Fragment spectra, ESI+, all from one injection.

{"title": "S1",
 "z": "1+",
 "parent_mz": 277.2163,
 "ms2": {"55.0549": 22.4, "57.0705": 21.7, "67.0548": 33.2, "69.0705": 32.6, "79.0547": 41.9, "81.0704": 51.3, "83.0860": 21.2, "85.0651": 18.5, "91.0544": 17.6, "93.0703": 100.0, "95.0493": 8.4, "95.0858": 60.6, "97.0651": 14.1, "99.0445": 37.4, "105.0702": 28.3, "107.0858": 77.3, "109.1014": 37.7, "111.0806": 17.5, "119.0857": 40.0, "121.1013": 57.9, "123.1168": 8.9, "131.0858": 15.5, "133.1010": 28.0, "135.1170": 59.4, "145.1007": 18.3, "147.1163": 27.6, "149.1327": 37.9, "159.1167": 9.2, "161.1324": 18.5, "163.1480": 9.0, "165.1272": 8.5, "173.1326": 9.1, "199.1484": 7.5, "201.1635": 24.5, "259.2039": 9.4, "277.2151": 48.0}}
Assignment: Lipid FA 18:4 (C18H28O2, [M+H]+), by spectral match. Retention time: 4.1 min.

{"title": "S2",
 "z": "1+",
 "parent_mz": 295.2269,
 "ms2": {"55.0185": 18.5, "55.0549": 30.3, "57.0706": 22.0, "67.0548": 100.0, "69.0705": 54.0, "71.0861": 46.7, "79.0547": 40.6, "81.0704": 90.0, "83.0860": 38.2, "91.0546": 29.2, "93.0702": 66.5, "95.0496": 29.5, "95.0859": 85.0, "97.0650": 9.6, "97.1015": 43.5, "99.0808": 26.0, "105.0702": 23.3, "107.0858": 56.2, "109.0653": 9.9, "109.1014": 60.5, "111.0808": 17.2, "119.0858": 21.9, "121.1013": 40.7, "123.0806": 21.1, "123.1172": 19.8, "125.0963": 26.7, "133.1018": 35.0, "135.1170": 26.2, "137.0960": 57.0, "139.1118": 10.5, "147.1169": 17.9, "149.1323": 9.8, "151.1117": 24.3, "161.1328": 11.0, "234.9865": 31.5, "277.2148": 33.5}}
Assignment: Fragments: 95.0859 C7H11+, 93.0702 C7H9+, 81.0704 C6H9+, 67.0548 C5H7+. FA 18:3;O, C18H30O3, [M+H]+ (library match). Retention time: 4.2 min.

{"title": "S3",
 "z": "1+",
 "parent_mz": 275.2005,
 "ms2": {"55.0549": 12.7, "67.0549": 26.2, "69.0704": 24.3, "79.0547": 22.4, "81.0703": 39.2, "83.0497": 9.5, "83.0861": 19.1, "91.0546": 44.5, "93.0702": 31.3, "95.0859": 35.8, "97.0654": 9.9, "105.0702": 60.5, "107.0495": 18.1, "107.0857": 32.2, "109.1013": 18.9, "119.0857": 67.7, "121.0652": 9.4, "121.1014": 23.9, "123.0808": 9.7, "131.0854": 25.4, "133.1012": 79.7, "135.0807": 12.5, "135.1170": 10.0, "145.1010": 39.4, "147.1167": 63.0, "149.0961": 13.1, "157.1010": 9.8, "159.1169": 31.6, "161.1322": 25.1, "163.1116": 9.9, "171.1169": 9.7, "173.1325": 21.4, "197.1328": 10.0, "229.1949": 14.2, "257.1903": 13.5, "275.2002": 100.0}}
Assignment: Main product ions: 119.0857 C9H11+, 105.0702 C8H9+, 91.0546 C7H7+. C18H28O3, seen as [M+H-H2O]+: FA 18:4;O. Retention time: 4.2 min.

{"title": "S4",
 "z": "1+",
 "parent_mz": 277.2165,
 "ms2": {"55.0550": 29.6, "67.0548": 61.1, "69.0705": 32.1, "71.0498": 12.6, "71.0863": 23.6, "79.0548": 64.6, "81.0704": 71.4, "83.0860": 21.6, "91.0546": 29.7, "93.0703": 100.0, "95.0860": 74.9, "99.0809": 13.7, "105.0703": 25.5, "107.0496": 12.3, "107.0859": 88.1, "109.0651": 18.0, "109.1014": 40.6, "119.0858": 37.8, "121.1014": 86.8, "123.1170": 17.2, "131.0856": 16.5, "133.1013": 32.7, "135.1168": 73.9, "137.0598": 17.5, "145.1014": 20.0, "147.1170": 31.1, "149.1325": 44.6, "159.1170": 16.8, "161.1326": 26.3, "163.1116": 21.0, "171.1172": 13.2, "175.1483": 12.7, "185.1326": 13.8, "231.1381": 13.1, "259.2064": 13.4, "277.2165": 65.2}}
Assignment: FA 18:4, C18H28O2, [M+H]+ (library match). Retention time: 4.3 min.

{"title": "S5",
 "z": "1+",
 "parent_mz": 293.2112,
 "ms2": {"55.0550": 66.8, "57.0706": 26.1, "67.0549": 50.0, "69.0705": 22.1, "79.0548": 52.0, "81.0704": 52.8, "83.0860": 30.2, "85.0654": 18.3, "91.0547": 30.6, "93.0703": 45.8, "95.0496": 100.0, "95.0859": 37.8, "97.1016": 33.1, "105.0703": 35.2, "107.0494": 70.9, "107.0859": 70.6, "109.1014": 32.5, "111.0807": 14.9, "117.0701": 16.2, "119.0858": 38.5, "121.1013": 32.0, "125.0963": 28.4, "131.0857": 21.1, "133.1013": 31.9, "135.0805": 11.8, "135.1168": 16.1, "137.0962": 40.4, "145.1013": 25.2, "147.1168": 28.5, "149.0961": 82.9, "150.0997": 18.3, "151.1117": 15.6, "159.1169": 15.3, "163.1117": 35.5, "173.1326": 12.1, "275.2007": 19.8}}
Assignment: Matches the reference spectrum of FA 18:3;O2: C18H30O4, ion [M+H-H2O]+. Class: fatty acid. Retention time: 4.4 min.

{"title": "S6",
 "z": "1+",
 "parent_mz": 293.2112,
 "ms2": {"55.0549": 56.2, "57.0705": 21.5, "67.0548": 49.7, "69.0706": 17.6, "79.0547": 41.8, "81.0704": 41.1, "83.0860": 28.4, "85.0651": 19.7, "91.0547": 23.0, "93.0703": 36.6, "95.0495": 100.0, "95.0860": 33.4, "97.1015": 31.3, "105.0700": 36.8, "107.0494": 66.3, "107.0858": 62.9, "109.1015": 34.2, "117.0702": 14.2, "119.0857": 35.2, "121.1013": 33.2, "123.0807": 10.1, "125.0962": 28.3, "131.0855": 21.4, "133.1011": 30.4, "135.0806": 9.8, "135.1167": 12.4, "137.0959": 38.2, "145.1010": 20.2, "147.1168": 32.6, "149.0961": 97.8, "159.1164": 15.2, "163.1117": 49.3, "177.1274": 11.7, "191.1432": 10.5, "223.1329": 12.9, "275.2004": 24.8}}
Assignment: Main product ions: 149.0961 C10H13O+, 107.0858 C8H11+, 107.0494 C7H7O+, 95.0495 C6H7O+, 67.0548 C5H7+, 55.0549 C4H7+. FA 18:3;O2, C18H30O4, [M+H-H2O]+ (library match). Retention time: 4.4 min.

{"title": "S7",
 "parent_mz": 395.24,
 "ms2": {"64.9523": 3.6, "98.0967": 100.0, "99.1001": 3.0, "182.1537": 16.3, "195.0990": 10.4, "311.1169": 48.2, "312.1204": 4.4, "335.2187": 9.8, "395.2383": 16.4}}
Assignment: Unassigned. Retention time: 4.5 min.

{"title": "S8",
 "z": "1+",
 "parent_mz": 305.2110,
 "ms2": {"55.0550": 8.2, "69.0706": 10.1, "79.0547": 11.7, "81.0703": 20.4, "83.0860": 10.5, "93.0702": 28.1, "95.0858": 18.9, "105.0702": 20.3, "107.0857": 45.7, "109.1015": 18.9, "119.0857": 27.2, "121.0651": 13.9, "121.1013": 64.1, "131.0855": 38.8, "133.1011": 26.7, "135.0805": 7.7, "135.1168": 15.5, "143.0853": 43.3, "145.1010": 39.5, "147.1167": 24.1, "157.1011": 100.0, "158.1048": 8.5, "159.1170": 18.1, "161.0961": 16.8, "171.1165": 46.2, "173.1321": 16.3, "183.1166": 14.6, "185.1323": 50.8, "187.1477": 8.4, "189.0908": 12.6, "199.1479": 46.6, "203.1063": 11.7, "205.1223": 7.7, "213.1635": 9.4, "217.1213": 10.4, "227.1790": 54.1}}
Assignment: Not annotated. Retention time: 4.6 min.

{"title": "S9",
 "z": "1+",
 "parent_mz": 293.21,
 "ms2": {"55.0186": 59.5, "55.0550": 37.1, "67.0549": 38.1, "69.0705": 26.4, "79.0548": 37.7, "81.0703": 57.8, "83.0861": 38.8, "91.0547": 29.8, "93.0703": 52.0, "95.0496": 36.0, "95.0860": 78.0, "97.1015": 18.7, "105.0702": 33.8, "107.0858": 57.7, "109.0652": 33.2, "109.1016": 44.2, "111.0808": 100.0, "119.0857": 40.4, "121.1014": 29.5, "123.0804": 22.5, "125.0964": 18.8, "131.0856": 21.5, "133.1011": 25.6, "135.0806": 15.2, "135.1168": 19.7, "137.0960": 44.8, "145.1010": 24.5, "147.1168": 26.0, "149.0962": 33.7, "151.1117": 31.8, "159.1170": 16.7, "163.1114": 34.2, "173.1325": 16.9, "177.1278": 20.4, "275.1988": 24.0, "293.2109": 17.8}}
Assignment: Peaks explained: 111.0808 C7H11O+, 95.0860 C7H11+. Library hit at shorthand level: FA 18:3;O2 | C18H30O4 | [M+H-H2O]+. Only the carbons, unsaturation and extra oxygens of the chain are known. Retention time: 4.6 min.

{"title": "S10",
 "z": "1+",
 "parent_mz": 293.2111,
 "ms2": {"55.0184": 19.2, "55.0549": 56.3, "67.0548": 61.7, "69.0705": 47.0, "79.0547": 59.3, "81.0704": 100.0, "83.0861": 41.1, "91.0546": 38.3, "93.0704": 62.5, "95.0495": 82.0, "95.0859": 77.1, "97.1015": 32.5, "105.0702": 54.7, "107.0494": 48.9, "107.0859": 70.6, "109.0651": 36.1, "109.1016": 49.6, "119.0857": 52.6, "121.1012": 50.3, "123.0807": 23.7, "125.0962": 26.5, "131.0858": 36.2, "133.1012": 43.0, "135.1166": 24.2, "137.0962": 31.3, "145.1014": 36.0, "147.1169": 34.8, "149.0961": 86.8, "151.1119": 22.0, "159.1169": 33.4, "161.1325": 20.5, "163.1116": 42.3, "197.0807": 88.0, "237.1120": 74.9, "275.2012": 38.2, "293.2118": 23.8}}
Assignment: Main product ions: 149.0961 C10H13O+, 95.0495 C6H7O+, 81.0704 C6H9+. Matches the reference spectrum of FA 18:3;O2: C18H30O4, ion [M+H-H2O]+. Retention time: 4.7 min.

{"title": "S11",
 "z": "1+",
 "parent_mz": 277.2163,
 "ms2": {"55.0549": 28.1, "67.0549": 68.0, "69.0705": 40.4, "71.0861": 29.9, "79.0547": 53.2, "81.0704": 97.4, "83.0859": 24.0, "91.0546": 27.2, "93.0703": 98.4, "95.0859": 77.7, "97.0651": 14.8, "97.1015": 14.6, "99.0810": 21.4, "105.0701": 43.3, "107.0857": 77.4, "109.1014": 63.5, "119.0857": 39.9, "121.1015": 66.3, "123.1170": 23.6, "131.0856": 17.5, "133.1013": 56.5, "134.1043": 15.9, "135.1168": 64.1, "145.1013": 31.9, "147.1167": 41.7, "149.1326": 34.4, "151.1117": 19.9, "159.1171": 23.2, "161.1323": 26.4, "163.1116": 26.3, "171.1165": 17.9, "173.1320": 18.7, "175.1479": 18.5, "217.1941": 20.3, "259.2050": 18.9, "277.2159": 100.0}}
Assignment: FA 18:4, C18H28O2, [M+H]+ (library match). Retention time: 4.7 min.

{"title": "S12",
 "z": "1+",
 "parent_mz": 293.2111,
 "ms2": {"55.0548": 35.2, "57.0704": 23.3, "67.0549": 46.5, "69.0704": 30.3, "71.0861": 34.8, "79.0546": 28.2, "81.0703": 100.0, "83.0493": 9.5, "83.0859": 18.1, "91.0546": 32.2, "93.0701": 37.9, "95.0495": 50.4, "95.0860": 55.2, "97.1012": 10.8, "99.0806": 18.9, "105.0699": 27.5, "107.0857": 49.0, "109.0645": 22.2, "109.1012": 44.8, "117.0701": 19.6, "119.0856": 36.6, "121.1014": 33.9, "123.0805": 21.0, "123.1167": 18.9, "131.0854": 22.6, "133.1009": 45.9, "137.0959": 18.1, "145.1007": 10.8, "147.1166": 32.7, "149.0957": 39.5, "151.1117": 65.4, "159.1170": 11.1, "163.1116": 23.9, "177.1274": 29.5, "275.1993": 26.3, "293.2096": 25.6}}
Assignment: Lipid FA 18:3;O2 (C18H30O4, [M+H-H2O]+), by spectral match. Retention time: 4.7 min.

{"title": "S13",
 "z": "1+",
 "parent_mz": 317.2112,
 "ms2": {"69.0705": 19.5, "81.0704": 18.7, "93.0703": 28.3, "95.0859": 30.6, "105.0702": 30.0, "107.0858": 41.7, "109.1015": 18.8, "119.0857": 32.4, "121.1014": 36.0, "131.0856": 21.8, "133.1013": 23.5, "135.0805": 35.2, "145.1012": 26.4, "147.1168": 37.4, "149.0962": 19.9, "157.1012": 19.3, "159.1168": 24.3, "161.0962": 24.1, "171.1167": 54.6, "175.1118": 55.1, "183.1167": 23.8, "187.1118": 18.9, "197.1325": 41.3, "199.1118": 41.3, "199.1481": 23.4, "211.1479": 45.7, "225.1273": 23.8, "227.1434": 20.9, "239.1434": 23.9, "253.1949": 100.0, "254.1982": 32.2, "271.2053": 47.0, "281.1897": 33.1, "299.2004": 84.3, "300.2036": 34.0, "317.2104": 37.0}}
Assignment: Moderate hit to 3,8,12,16-tetramethyl-7,18-dioxatricyclo[13.3.0.06,8]octadeca-2,11,15-trien-17-one, C1(C)=CCCC2(C)OC2CCC(C)=CC2OC(=O)C(C)=C2CC1; C20H28O3 as [M+H]+. The formula is firmer than the structure. Belongs to Macrolides and analogues. Retention time: 4.8 min.

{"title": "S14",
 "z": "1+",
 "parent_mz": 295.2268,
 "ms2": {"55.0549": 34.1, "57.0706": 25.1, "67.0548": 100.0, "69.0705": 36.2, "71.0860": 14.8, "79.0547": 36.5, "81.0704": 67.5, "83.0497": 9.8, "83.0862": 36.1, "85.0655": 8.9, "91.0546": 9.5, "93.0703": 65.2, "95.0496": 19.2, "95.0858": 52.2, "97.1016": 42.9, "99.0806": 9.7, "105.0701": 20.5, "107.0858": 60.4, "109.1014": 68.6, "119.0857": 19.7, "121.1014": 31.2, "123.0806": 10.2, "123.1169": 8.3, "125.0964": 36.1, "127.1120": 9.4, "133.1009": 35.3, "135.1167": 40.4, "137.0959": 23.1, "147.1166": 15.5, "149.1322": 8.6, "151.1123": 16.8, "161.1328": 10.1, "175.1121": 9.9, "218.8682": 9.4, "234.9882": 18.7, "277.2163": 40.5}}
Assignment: C18H30O3, seen as [M+H]+: FA 18:3;O. Retention time: 4.8 min.

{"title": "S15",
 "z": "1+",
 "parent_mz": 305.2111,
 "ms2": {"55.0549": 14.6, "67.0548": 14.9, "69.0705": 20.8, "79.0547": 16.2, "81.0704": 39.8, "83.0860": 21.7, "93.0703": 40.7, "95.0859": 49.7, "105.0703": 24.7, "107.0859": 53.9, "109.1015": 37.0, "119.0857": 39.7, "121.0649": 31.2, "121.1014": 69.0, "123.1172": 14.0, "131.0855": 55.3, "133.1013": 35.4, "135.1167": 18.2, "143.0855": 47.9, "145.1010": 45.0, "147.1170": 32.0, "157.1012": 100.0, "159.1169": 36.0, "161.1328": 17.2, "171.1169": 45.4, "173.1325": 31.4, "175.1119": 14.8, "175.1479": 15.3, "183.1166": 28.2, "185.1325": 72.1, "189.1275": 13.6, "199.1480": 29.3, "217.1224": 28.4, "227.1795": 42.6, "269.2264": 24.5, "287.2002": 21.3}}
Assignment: No annotation. Retention time: 4.8 min.

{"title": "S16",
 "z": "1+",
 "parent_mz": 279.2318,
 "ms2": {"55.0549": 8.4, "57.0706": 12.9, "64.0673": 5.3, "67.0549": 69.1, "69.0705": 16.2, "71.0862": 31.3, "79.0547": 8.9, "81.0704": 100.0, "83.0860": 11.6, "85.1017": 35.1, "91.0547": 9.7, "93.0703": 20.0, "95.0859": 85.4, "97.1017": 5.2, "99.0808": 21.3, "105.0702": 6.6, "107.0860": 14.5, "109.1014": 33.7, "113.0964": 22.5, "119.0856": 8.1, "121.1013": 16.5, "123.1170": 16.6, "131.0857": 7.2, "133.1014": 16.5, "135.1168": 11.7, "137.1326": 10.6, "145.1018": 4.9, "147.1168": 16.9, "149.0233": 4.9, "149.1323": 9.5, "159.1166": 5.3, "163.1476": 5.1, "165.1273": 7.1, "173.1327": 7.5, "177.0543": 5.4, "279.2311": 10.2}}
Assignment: [M+H-H2O]+ of FA 18:2;O, C18H32O3; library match, given at the level the spectrum supports. Retention time: 4.8 min.

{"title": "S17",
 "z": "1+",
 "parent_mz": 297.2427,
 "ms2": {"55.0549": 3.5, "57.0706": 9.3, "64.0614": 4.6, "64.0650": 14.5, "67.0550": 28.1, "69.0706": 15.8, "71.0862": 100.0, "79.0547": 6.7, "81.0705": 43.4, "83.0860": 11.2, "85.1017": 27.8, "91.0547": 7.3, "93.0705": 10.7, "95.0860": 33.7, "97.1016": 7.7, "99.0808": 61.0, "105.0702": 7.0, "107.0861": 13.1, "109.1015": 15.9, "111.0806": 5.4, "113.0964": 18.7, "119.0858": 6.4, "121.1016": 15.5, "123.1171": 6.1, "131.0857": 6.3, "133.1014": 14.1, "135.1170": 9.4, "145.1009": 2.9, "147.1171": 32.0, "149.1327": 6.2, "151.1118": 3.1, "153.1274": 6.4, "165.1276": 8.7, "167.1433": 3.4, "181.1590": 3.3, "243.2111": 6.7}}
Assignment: [M+H-H2O]+ of FA 18:1;O2, C18H34O4; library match, given at the level the spectrum supports. Retention time: 4.8 min.

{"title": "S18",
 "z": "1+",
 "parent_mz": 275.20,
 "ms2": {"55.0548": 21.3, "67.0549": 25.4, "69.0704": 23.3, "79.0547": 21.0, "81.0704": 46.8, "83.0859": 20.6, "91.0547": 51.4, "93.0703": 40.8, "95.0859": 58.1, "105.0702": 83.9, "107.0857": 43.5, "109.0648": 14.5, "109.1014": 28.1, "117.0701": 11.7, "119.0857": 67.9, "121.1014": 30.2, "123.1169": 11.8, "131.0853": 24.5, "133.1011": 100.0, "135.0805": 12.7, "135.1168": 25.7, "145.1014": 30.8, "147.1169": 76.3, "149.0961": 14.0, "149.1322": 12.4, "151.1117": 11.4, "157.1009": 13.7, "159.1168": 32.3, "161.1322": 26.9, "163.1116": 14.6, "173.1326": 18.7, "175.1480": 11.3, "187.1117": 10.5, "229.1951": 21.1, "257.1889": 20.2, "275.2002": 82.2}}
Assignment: Assigned ions: 119.0857 C9H11+, 105.0702 C8H9+, 95.0859 C7H11+. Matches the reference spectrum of FA 18:4;O: C18H28O3, ion [M+H-H2O]+. Only the carbons, unsaturation and extra oxygens of the chain are known. Retention time: 5.0 min.

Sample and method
Source: Euphorbiaceae
Instrument: Q-Exactive Plus
Preparation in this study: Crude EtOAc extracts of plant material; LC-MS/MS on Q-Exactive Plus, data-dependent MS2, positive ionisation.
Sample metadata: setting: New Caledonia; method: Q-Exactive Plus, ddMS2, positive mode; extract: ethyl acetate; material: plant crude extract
Project: New Caledonian Euphorbiaceae part2
